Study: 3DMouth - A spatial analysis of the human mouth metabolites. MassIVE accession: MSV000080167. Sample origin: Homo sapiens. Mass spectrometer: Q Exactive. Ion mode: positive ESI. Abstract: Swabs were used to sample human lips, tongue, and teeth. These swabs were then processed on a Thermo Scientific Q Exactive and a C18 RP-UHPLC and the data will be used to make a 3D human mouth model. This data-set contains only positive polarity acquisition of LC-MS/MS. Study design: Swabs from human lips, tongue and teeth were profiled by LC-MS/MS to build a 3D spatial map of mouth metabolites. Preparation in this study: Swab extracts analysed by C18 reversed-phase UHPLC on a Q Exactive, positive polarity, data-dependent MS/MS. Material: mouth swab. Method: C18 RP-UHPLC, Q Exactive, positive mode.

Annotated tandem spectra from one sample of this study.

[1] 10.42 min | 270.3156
85.1017 <1> C6H13+
102.1281 <2> C6H16N+
184.2056 <1> C12H26N+
186.2215 <11> C12H28N+
187.2249 <2>
270.3152 <100> C18H40N+ (precursor)
The ion is C18H40N+. Likely class: Organonitrogen compounds. Confidence 1.00.

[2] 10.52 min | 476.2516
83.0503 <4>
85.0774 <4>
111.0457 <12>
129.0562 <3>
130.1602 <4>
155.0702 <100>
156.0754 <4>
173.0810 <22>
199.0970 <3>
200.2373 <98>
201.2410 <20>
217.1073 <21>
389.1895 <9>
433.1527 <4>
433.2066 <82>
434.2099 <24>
Unassigned.

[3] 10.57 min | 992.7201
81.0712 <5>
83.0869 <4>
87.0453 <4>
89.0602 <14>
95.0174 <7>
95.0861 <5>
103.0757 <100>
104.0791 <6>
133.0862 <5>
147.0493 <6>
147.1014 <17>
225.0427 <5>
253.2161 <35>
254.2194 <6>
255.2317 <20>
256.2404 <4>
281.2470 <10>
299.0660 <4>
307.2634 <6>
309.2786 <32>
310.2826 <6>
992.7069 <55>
Unassigned.

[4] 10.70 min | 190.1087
80.0500 <19> C5H6N+
81.0453 <6> C4H5N2+
83.0610 <6> C4H7N2+
95.0608 <6> C5H7N2+
107.0607 <22> C6H7N2+
108.0561 <17> C5H6N3+
109.0763 <10> C6H9N2+
110.0716 <15> C5H8N3+
111.0796 <7>
122.0715 <12> C6H8N3+
124.0871 <16> C6H10N3+
134.0712 <8> C7H8N3+
136.0868 <5> C7H10N3+
148.0867 <29> C8H10N3+
149.0820 <100> C7H9N4+
150.0889 <15>
150.1024 <9> C8H12N3+
151.0974 <8> C7H11N4+
163.0977 <11> C8H11N4+
173.0820 <12>
175.0976 <7>
190.1083 <40> C9H12N5+ (precursor)
The ion is C9H12N5+. Confidence 0.97.
